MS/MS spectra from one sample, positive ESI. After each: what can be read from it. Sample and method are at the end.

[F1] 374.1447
tall (above 40% of base peak) at m/z 275.0914 [C15H15O5+ (loss of CH9NO4)]; 293.0661 [C14H13O7+ (loss of C2H11NO2)]; 293.1025 [C15H17O6+ (loss of CH7NO3)]; 311.0764 [C14H15O8+ (loss of C2H9NO)]; 321.0973 [C16H17O7+ (loss of 2 H2O + NH3)]; 339.0708; 339.1084 [C16H19O8+ (loss of H2O + NH3)]; 357.1194 [C16H21O9+ (loss of NH3)].
medium (10-40%) at m/z 100.0762; 120.0814; 147.0801 [C10H11O+]; 175.0756 [C11H11O2+]; 191.0706 [C11H11O3+]; 201.0915 [C13H13O2+]; 203.0708 [C12H11O3+]; 203.1064 [C13H15O2+]; 213.0918 [C14H13O2+]; 215.0704 [C13H11O3+]; 217.0864 [C13H13O3+]; 219.0656; 229.0868 [C14H13O3+]; 231.1032 [C14H15O3+]; 233.0812 [C13H13O4+]; 247.0612 [C13H11O5+]; 247.0970 [C14H15O4+]; 257.0813 [C15H13O4+]; 261.0763 [C14H13O5+]; 265.0713 [C13H13O6+]; 265.1081 [C14H17O5+]; 275.0560 [C14H11O6+ (loss of C2H13NO3)]; 303.0869 [C16H15O6+ (loss of H9NO3)]; 311.1139 [C15H19O7+ (loss of CH5NO2)]; 321.0609; 321.1328; 356.0923; 357.0750.
-> Likely formula C16H20O9 ([M+NH4]+, ion C16H24NO9+). Confidence 0.96. Retention 90 s.

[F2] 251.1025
tall (above 40% of base peak) at m/z 251.1036 [C12H15N2O4+ (precursor)].
medium (10-40%) at m/z 161.1075 [C10H13N2+ (loss of C2H2O4)]; 189.1024 [C11H13N2O+ (loss of CH2O3)]; 233.0928 [C12H13N2O3+ (loss of H2O)].
short (below 10%) at m/z 84.0816 [C5H10N+]; 95.0498 [C6H7O+]; 107.0859 [C8H11+]; 111.0444 [C6H7O2+]; 119.0860 [C9H11+]; 124.0761 [C7H10NO+]; 131.0860 [C10H11+]; 135.0809 [C9H11O+]; 145.1020; 146.0966 [C10H12N+]; 149.0965 [C10H13O+]; 152.0704 [C8H10NO2+ (loss of C4H5NO2)]; 159.1180; 163.0755 [C10H11O2+ (loss of C2H4N2O2)]; 173.0960; 177.0903; 188.0705 [C11H10NO2+ (loss of CH5NO2)]; 188.1072; 190.0869 [C11H12NO2+ (loss of CH3NO2)]; 191.0819 [C10H11N2O2+ (loss of C2H4O2)]; 205.0983 [C11H13N2O2+ (loss of CH2O2)]; 205.1361; 206.0820 [C11H12NO3+ (loss of CH3NO)]; 206.1184; 207.1129 [C11H15N2O2+ (loss of CO2)]; 215.0819 [C12H11N2O2+ (loss of 2 H2O)]; 216.0665 [C12H10NO3+ (loss of H2O + NH3)]; 223.1085 [C11H15N2O3+ (loss of CO)]; 233.0589; 233.1306; 234.0768 [C12H12NO4+ (loss of NH3)]; 234.1134.
-> Ion formula C12H15N2O4+; adduct and structure open. Confidence 1.00. Retention 93 s.

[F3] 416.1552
tall (above 40% of base peak) at m/z 317.1028 [C17H17O6+ (loss of CH9NO4)]; 335.0764 [C16H15O8+ (loss of C2H11NO2)]; 335.1135 [C17H19O7+ (loss of CH7NO3)]; 345.0978 [C18H17O7+ (loss of H9NO3)]; 353.0871 [C16H17O9+ (loss of C2H9NO)]; 363.0700; 363.1088 [C18H19O8+ (loss of 2 H2O + NH3)]; 381.0814; 381.1194 [C18H21O9+ (loss of H2O + NH3)]; 399.1365.
medium (10-40%) at m/z 201.0913 [C13H13O2+]; 217.0861 [C13H13O3+]; 227.0711 [C14H11O3+]; 227.1062; 229.0858; 231.0656; 245.0812; 247.0978 [C14H15O4+]; 255.1025 [C16H15O3+]; 261.0766; 271.0975 [C16H15O4+]; 273.0765 [C15H13O5+]; 273.1126 [C16H17O4+]; 275.0919 [C15H15O5+]; 289.0712 [C15H13O6+]; 289.1074 [C16H17O5+]; 291.0872 [C15H15O6+]; 299.0918 [C17H15O5+]; 301.1071 [C17H17O5+]; 303.0874 [C16H15O6+]; 307.0818 [C15H15O7+]; 317.0655; 321.0968; 345.0597; 353.1242 [C17H21O8+ (loss of CH5NO2)]; 399.0911.
-> Likely formula C18H22O10 ([M+NH4]+, ion C18H26NO10+). Confidence 0.98. Retention 96 s.

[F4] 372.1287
tall (above 40% of base peak) at m/z 291.0871 [C15H15O6+ (loss of CH7NO3)]; 309.0986 [C15H17O7+ (loss of CH5NO2)]; 319.0821 [C16H15O7+ (loss of 2 H2O + NH3)]; 337.0934 [C16H17O8+ (loss of H2O + NH3)]; 355.1025 [C16H19O9+ (loss of NH3)].
medium (10-40%) at m/z 111.0445 [C6H7O2+]; 157.1010 [C12H13+]; 173.0966 [C12H13O+]; 187.0760 [C12H11O2+]; 189.0917 [C12H13O2+]; 201.0912 [C13H13O2+]; 203.0706 [C12H11O3+]; 217.0868 [C13H13O3+]; 219.1016 [C13H15O3+]; 227.1069 [C15H15O2+]; 229.0857; 229.1221 [C15H17O2+]; 231.1025 [C14H15O3+]; 245.0816 [C14H13O4+]; 247.0969 [C14H15O4+]; 263.0907; 273.0767 [C15H13O5+ (loss of CH9NO4)]; 273.1121; 290.1039 [C15H16NO5+ (loss of CH6O4)]; 291.1234; 301.0716 [C16H13O6+ (loss of H9NO3)]; 301.1078; 308.1143 [C15H18NO6+ (loss of CH2O2 + H2O)]; 309.0621 [C14H13O8+ (loss of C2H9NO)]; 319.1187; 326.1243 [C15H20NO7+ (loss of CH2O2)]; 336.1093 [C16H18NO7+ (loss of 2 H2O)]; 337.0525; 337.1300; 354.0812; 354.1154.
-> Ion formula C16H22NO9+; adduct and structure open. Confidence 1.00. Retention 99 s.

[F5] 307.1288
tall (above 40% of base peak) at m/z 307.1295 [C15H19N2O5+ (precursor)].
medium (10-40%) at m/z 289.1184 [C15H17N2O4+ (loss of H2O)].
short (below 10%) at m/z 85.0291 [C4H5O2+]; 91.0551 [C7H7+]; 95.0497 [C6H7O+]; 110.0606 [C6H8NO+]; 119.0857 [C9H11+]; 121.1011 [C9H13+]; 123.0811 [C8H11O+]; 124.0752 [C7H10NO+]; 125.0598 [C7H9O2+]; 145.1013; 159.0806 [C11H11O+]; 166.0868 [C9H12NO2+]; 173.0969 [C12H13O+]; 175.1116 [C12H15O+]; 176.1072 [C11H14NO+]; 190.1224 [C12H16NO+]; 215.1066 [C14H15O2+ (loss of CH4N2O3)]; 217.0994; 243.1132 [C14H15N2O2+ (loss of CH2O2 + H2O)]; 244.0968 [C14H14NO3+ (loss of CH5NO2)]; 245.0918; 245.1298 [C14H17N2O2+ (loss of CH2O3)]; 246.1136 [C14H16NO3+ (loss of CH3NO2)]; 261.0863; 261.1257; 261.1490; 262.1051; 263.1399 [C14H19N2O3+ (loss of CO2)]; 271.0703; 271.1062; 279.1327; 289.0819; 289.1544; 290.1042 [C15H16NO5+ (loss of NH3)].
-> Ion formula C15H19N2O5+; adduct and structure open. Confidence 1.00. Retention 105 s.

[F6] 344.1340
tall (above 40% of base peak) at m/z 263.0913 [C14H15O5+ (loss of CH7NO3)]; 291.0873 [C15H15O6+ (loss of 2 H2O + NH3)]; 309.0978 [C15H17O7+ (loss of H2O + NH3)]; 327.1107.
medium (10-40%) at m/z 89.0603 [C4H9O2+]; 105.0705 [C8H9+]; 110.0602; 145.1009; 159.0808 [C11H11O+]; 173.0962 [C12H13O+]; 175.0755 [C11H11O2+]; 189.0917 [C12H13O2+]; 191.1066 [C12H15O2+]; 203.0708 [C12H11O3+]; 208.0974 [C11H14NO3+]; 217.0863 [C13H13O3+]; 219.1011; 235.0970 [C13H15O4+]; 236.0926 [C12H14NO4+]; 245.0804; 247.0969 [C14H15O4+ (loss of CH7NO4)]; 249.0767 [C13H13O5+ (loss of C2H9NO3)]; 262.1072; 263.1291; 273.0759 [C15H13O5+ (loss of H9NO3)]; 280.0833 [C13H14NO6+ (loss of C2H8O2)]; 281.0664 [C13H13O7+ (loss of C2H9NO)]; 281.1038 [C14H17O6+ (loss of CH5NO2)]; 291.1241; 298.0929 [C13H16NO7+ (loss of C2H6O)]; 308.0779; 308.1132 [C15H18NO6+ (loss of 2 H2O)]; 309.0604; 309.1355; 326.0887; 326.1223.
-> Ion formula C15H22NO8+; adduct and structure open. Confidence 1.00. Retention 105 s.

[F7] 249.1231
tall (above 40% of base peak) at m/z 249.1241 [C13H17N2O3+ (precursor)].
medium (10-40%) at m/z 187.1231 [C12H15N2+ (loss of CH2O3)]; 231.1131 [C13H15N2O2+ (loss of H2O)].
short (below 10%) at m/z 95.0495; 111.0443; 119.0857 [C9H11+]; 132.0805; 133.1007 [C10H13+]; 144.0810 [C10H10N+]; 147.0811 [C10H11O+]; 151.0756 [C9H11O2+ (loss of C4H6N2O)]; 157.1011 [C12H13+ (loss of CH4N2O3)]; 158.0965 [C11H12N+ (loss of C2H5NO3)]; 160.0756 [C10H10NO+ (loss of C3H7NO2)]; 161.0964 [C11H13O+ (loss of C2H4N2O2)]; 162.0907; 172.0994 [C11H12N2+•]; 175.1110; 186.0922 [C12H12NO+ (loss of CH5NO2)]; 188.1071 [C12H14NO+ (loss of CH3NO2)]; 189.1034 [C11H13N2O+ (loss of C2H4O2)]; 202.0865 [C12H12NO2+ (loss of CH5NO)]; 203.0836; 203.1197; 204.0659; 204.1021 [C12H14NO2+ (loss of CH3NO)]; 204.1223; 205.0979 [C11H13N2O2+ (loss of C2H4O)]; 205.1339 [C12H17N2O+ (loss of CO2)]; 213.1036 [C13H13N2O+ (loss of 2 H2O)]; 221.1288 [C12H17N2O2+ (loss of CO)]; 231.0401; 231.0792; 231.1487; 232.0979 [C13H14NO3+ (loss of NH3)]; 232.1341.
-> Ion formula C13H17N2O3+; adduct and structure open. Confidence 1.00. Retention 108 s.

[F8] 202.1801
tall (above 40% of base peak) at m/z 142.1591 [C9H20N+ (loss of C2H4O2)]; 202.1802 [C11H24NO2+ (precursor)].
medium (10-40%) at m/z 84.0450 [C4H6NO+]; 90.0555 [C3H8NO2+]; 98.0605 [C5H8NO+]; 99.0444 [C5H7O2+]; 126.0551; 140.0707; 142.0864.
short (below 10%) at m/z 75.0448 [C3H7O2+]; 82.0657 [C5H8N+]; 83.0497 [C5H7O+]; 85.0290 [C4H5O2+]; 86.0606 [C4H8NO+]; 87.0445 [C4H7O2+]; 97.0651 [C6H9O+]; 100.0761 [C5H10NO+]; 110.0605; 111.0445; 111.0555; 112.0757; 114.0552; 124.0760; 125.0600; 128.0708; 138.0915; 139.0752; 142.0500; 143.0709; 152.0705; 156.1020; 160.0968; 166.0859; 167.0704; 170.0816; 184.0970.
-> Likely formula C11H23NO2 ([M+H]+, ion C11H24NO2+). Class: Carboxylic acids and derivatives. Confidence 0.98. Retention 109 s.
Possible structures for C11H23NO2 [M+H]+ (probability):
  CCCCCC(CC)NC(C)C(=O)O: 0.10
  something else: 0.90

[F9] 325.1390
tall (above 40% of base peak) at m/z 307.1292 [C15H19N2O5+ (loss of H2O)]; 325.1401 [C15H21N2O6+ (precursor)].
medium (10-40%) at m/z 262.1080 [C14H16NO4+ (loss of CH5NO2)]; 279.1340 [C14H19N2O4+ (loss of CH2O2)]; 289.1178; 307.0917; 308.1145 [C15H18NO6+ (loss of NH3)].
short (below 10%) at m/z 124.0760 [C7H10NO+]; 140.0711 [C7H10NO2+]; 147.0807 [C10H11O+]; 152.0708 [C8H10NO2+]; 168.0662 [C8H10NO3+]; 173.0965 [C12H13O+]; 175.0752 [C11H11O2+]; 189.0909 [C12H13O2+]; 191.1067 [C12H15O2+]; 201.0914 [C13H13O2+]; 216.1026 [C13H14NO2+]; 217.0860 [C13H13O3+]; 218.0816 [C12H12NO3+]; 218.1179 [C13H16NO2+]; 233.0803; 234.1133 [C13H16NO3+ (loss of C2H5NO3)]; 237.0866; 246.1121; 251.1396 [C13H19N2O3+ (loss of C2H2O3)]; 261.0780; 261.1263; 263.1023; 263.1390 [C14H19N2O3+ (loss of CH2O3)]; 265.1172; 266.1630; 279.0968; 280.1165; 290.1035 [C15H16NO5+ (loss of H2O + NH3)]; 308.0774.
-> Ion formula C15H21N2O6+; adduct and structure open. Confidence 0.99. Retention 110 s.

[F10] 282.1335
tall (above 40% of base peak) at m/z 282.1346 [C14H20NO5+ (precursor)].
medium (10-40%) at m/z 178.0864 [C10H12NO2+]; 194.1175 [C11H16NO2+ (loss of C3H4O3)]; 224.0918 [C11H14NO4+ (loss of C3H6O)]; 236.1280 [C13H18NO3+ (loss of CH2O2)].
short (below 10%) at m/z 80.0501 [C5H6N+]; 94.0657 [C6H8N+]; 105.0704 [C8H9+]; 107.0861 [C8H11+]; 126.0553 [C6H8NO2+]; 131.0859 [C10H11+]; 132.0810 [C9H10N+]; 149.0963 [C10H13O+]; 150.0917 [C9H12NO+]; 151.0755 [C9H11O2+]; 160.0758 [C10H10NO+]; 162.0919 [C10H12NO+]; 164.0710 [C9H10NO2+]; 170.0814 [C8H12NO3+]; 176.1057; 190.1228 [C12H16NO+ (loss of C2H4O4)]; 191.1064 [C12H15O2+ (loss of C2H5NO3)]; 206.0821 [C11H12NO3+ (loss of C3H8O2)]; 218.0816 [C12H12NO3+ (loss of C2H8O2)]; 218.1169; 220.0968 [C12H14NO3+ (loss of C2H6O2)]; 222.1120; 236.0918 [C12H14NO4+ (loss of C2H6O)]; 237.1238; 240.1230 [C12H18NO4+ (loss of C2H2O)]; 246.0769; 246.1320; 264.0874; 264.1242 [C14H18NO4+ (loss of H2O)]; 264.1603; 265.1182.
-> Likely formula C14H19NO5 ([M+H]+, ion C14H20NO5+). Class: Carboxylic acids and derivatives. Confidence 0.93. Retention 111 s.
Possible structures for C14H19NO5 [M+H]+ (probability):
  CC(=O)C=CC=C(C)C1CNC(C(=O)O)C1CC(=O)O (in silico): 0.22
  something else: 0.78

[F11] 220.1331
tall (above 40% of base peak) at m/z 220.1331 [C13H18NO2+ (precursor)].
short (below 10%) at m/z 83.0495 [C5H7O+]; 99.0445 [C5H7O2+]; 110.0602 [C6H8NO+]; 111.0442 [C6H7O2+]; 113.0598 [C6H9O2+]; 118.0862 [C5H12NO2+]; 128.0706 [C6H10NO2+ (loss of C7H8)]; 132.0807 [C9H10N+ (loss of C4H8O2)]; 133.0884; 146.0964 [C10H12N+ (loss of C3H6O2)]; 160.1123 [C11H14N+ (loss of C2H4O2)]; 174.0906; 174.1269; 175.0861; 176.1066 [C11H14NO+ (loss of C2H4O)]; 185.0805; 192.0778; 192.1017 [C11H14NO2+ (loss of C2H4)]; 202.0844; 202.1227 [C13H16NO+ (loss of H2O)]; 203.0807.
-> Ion formula C13H18NO2+; adduct and structure open. Confidence 1.00. Retention 115 s.

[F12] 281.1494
tall (above 40% of base peak) at m/z 281.1511 [C14H21N2O4+ (precursor)].
medium (10-40%) at m/z 245.1288 [C14H17N2O2+ (loss of 2 H2O)]; 263.1035; 263.1396 [C14H19N2O3+ (loss of H2O)].
short (below 10%) at m/z 107.0860 [C8H11+]; 110.0605 [C6H8NO+]; 121.1016 [C9H13+]; 123.0800 [C8H11O+]; 124.0765 [C7H10NO+]; 133.1015 [C10H13+]; 136.0621; 136.0761 [C8H10NO+]; 147.0810 [C10H11O+]; 161.0962 [C11H13O+]; 162.0417; 175.0754 [C11H11O2+]; 190.0863 [C11H12NO2+ (loss of C3H9NO2)]; 192.1020 [C11H14NO2+ (loss of C3H7NO2)]; 193.0984 [C10H13N2O2+ (loss of C4H8O2)]; 207.1149; 208.0975 [C11H14NO3+ (loss of C3H7NO)]; 217.0838; 218.0813 [C12H12NO3+ (loss of C2H9NO)]; 219.1128 [C12H15N2O2+ (loss of C2H6O2)]; 219.1500 [C13H19N2O+ (loss of CH2O3)]; 221.0943; 235.1111; 235.1454 [C13H19N2O2+ (loss of CH2O2)]; 236.0912; 236.1287 [C13H18NO3+ (loss of CH3NO)]; 237.1219; 245.0907; 246.0759; 263.0666; 264.0866; 264.1254.
-> Ion formula C14H21N2O4+; adduct and structure open. Confidence 0.95. Retention 115 s.

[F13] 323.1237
tall (above 40% of base peak) at m/z 323.1254 [C15H19N2O6+ (precursor)].
medium (10-40%) at m/z 261.1236 [C14H17N2O3+ (loss of CH2O3)]; 277.1179; 305.1147 [C15H17N2O5+ (loss of H2O)].
short (below 10%) at m/z 110.0609 [C6H8NO+]; 111.0448 [C6H7O2+]; 119.0863 [C9H11+]; 122.0603 [C7H8NO+]; 124.0765 [C7H10NO+]; 136.0766 [C8H10NO+]; 157.1021 [C12H13+]; 159.0817 [C11H11O+]; 162.0923 [C10H12NO+]; 164.0715 [C9H10NO2+]; 171.0814 [C12H11O+]; 173.0963 [C12H13O+]; 188.1082 [C12H14NO+]; 189.0918 [C12H13O2+]; 190.0873 [C11H12NO2+]; 216.1015; 233.1298 [C13H17N2O2+ (loss of C2H2O4)]; 234.1133 [C13H16NO3+ (loss of C2H3NO3)]; 243.1135 [C14H15N2O2+ (loss of CH4O4)]; 259.1076 [C14H15N2O3+ (loss of CH2O2 + H2O)]; 260.0920 [C14H14NO4+ (loss of CH5NO2)]; 261.1507; 262.1087 [C14H16NO4+ (loss of CH3NO2)]; 263.1038 [C13H15N2O4+ (loss of C2H4O2)]; 278.1053; 279.1342 [C14H19N2O4+ (loss of CO2)]; 287.1028 [C15H15N2O4+ (loss of 2 H2O)]; 288.0890; 305.0767; 305.1498; 306.0997; 306.1448.
-> Ion formula C15H19N2O6+; adduct and structure open. Confidence 0.99. Retention 116 s.

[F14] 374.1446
tall (above 40% of base peak) at m/z 275.0925 [C15H15O5+ (loss of CH9NO4)]; 293.1027 [C15H17O6+ (loss of CH7NO3)]; 321.0981 [C16H17O7+ (loss of 2 H2O + NH3)]; 339.0715; 339.1089 [C16H19O8+ (loss of H2O + NH3)]; 357.1183 [C16H21O9+ (loss of NH3)].
medium (10-40%) at m/z 163.0758 [C10H11O2+]; 175.0756 [C11H11O2+]; 187.0762 [C12H11O2+]; 191.0710 [C11H11O3+]; 201.0916 [C13H13O2+]; 203.0701 [C12H11O3+]; 203.1066 [C13H15O2+]; 205.0871 [C12H13O3+]; 219.0663; 219.1020 [C13H15O3+]; 229.0870 [C14H13O3+]; 231.0662 [C13H11O4+]; 231.1017 [C14H15O3+]; 233.0793; 247.0613 [C13H11O5+]; 247.0966 [C14H15O4+]; 249.0769 [C13H13O5+]; 249.1141; 257.0815 [C15H13O4+]; 259.0974 [C15H15O4+]; 265.0704; 265.1082 [C14H17O5+]; 293.0663 [C14H13O7+ (loss of C2H11NO2)]; 303.0870 [C16H15O6+ (loss of H9NO3)]; 303.1230; 311.0768 [C14H15O8+ (loss of C2H9NO)]; 311.1140 [C15H19O7+ (loss of CH5NO2)]; 321.0607; 321.1340; 357.0776.
-> Likely formula C16H20O9 ([M+NH4]+, ion C16H24NO9+). Confidence 0.99. Retention 118 s.

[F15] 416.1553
tall (above 40% of base peak) at m/z 317.1024 [C17H17O6+ (loss of CH9NO4)]; 335.1129 [C17H19O7+ (loss of CH7NO3)]; 363.1079 [C18H19O8+ (loss of 2 H2O + NH3)]; 381.0812; 381.1190 [C18H21O9+ (loss of H2O + NH3)]; 399.1358.
medium (10-40%) at m/z 173.0962 [C12H13O+]; 187.0758 [C12H11O2+]; 199.1123 [C14H15O+]; 201.0911 [C13H13O2+]; 217.0866 [C13H13O3+]; 227.1072 [C15H15O2+]; 229.0871; 243.0656; 243.1022 [C15H15O3+]; 245.0809; 245.1168; 247.0972 [C14H15O4+]; 271.0971 [C16H15O4+]; 273.1121; 275.0913; 289.0716 [C15H13O6+]; 289.1074 [C16H17O5+]; 299.0924 [C17H15O5+]; 307.0825 [C15H15O7+]; 307.1181 [C16H19O6+]; 317.0654; 321.0985 [C16H17O7+ (loss of C2H9NO3)]; 335.0764 [C16H15O8+ (loss of C2H11NO2)]; 345.0598; 345.0974 [C18H17O7+ (loss of H9NO3)]; 353.0842; 353.1238 [C17H21O8+ (loss of CH5NO2)]; 363.0698; 363.1454; 399.0908.
-> Likely formula C18H22O10 ([M+NH4]+, ion C18H26NO10+). Confidence 0.98. Retention 121 s.

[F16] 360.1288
tall (above 40% of base peak) at m/z 279.0868 [C14H15O6+ (loss of CH7NO3)]; 297.0968; 307.0816 [C15H15O7+ (loss of 2 H2O + NH3)]; 325.0925 [C15H17O8+ (loss of H2O + NH3)]; 343.1025.
medium (10-40%) at m/z 86.0971; 159.0811 [C11H11O+]; 161.0963 [C11H13O+]; 163.0761 [C10H11O2+]; 175.0752 [C11H11O2+]; 185.1644; 187.0756 [C12H11O2+]; 189.0910 [C12H13O2+]; 191.0703 [C11H11O3+]; 205.0860 [C12H13O3+]; 207.1018 [C12H15O3+]; 215.0707 [C13H11O3+]; 217.0862 [C13H13O3+]; 219.0666 [C12H11O4+]; 228.0865 [C10H14NO5+]; 233.0803; 233.1176 [C14H17O3+]; 235.0964 [C13H15O4+]; 237.0760 [C12H13O5+]; 243.0657 [C14H11O4+]; 243.1020; 251.0915 [C13H15O5+]; 261.0754; 261.1124; 263.0929 [C14H15O5+ (loss of CH7NO4)]; 279.1229; 289.0713 [C15H13O6+ (loss of H9NO3)]; 289.1077; 307.1180; 325.1281; 343.1397.
-> Ion formula C15H22NO9+; adduct and structure open. Confidence 0.99. Retention 123 s.

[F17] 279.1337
tall (above 40% of base peak) at m/z 279.1353 [C14H19N2O4+ (precursor)].
medium (10-40%) at m/z 261.1237 [C14H17N2O3+ (loss of H2O)].
short (below 10%) at m/z 95.0497 [C6H7O+]; 116.0709 [C5H10NO2+]; 124.0761 [C7H10NO+]; 131.0858 [C10H11+]; 136.0759 [C8H10NO+]; 145.0650 [C10H9O+]; 145.1014; 147.0917 [C9H11N2+]; 149.0231 [C8H5O3+]; 152.0708 [C8H10NO2+]; 162.0918 [C10H12NO+]; 163.0871 [C9H11N2O+]; 173.0961 [C12H13O+]; 188.1077 [C12H14NO+ (loss of C2H5NO3)]; 190.0869 [C11H12NO2+ (loss of C3H7NO2)]; 190.1233 [C12H16NO+ (loss of C2H3NO3)]; 215.1177 [C13H15N2O+ (loss of CH2O2 + H2O)]; 215.1407; 216.1025 [C13H14NO2+ (loss of CH5NO2)]; 217.1335 [C13H17N2O+ (loss of CH2O3)]; 218.1185 [C13H16NO2+ (loss of CH3NO2)]; 219.0577; 219.1151; 233.0915; 233.1300 [C13H17N2O2+ (loss of CH2O2)]; 234.1113; 235.0717 [C11H11N2O4+ (loss of C3H8)]; 235.1081 [C12H15N2O3+ (loss of C2H4O)]; 235.1429; 243.1130 [C14H15N2O2+ (loss of 2 H2O)]; 244.0969 [C14H14NO3+ (loss of H2O + NH3)]; 261.0497; 261.0880; 262.1077 [C14H16NO4+ (loss of NH3)].
-> Ion formula C14H19N2O4+; adduct and structure open. Confidence 0.95. Retention 124 s.

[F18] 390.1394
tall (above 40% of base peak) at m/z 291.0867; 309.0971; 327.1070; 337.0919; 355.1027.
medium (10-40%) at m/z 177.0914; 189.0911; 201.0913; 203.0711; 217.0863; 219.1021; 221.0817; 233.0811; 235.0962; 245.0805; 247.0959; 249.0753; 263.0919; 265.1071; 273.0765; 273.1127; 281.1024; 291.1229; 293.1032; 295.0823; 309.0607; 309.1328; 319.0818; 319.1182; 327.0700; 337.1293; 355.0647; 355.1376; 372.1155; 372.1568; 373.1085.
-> Unknown. Retention 125 s.

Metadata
Source given for the study: environmental samples
Mass spectrometer: Q Exactive
Preparation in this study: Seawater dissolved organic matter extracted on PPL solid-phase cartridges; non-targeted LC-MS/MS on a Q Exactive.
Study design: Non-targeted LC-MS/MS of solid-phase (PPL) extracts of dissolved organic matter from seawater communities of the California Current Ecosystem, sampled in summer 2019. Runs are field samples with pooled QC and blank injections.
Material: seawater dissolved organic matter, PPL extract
Extract: PPL solid-phase extraction
Setting: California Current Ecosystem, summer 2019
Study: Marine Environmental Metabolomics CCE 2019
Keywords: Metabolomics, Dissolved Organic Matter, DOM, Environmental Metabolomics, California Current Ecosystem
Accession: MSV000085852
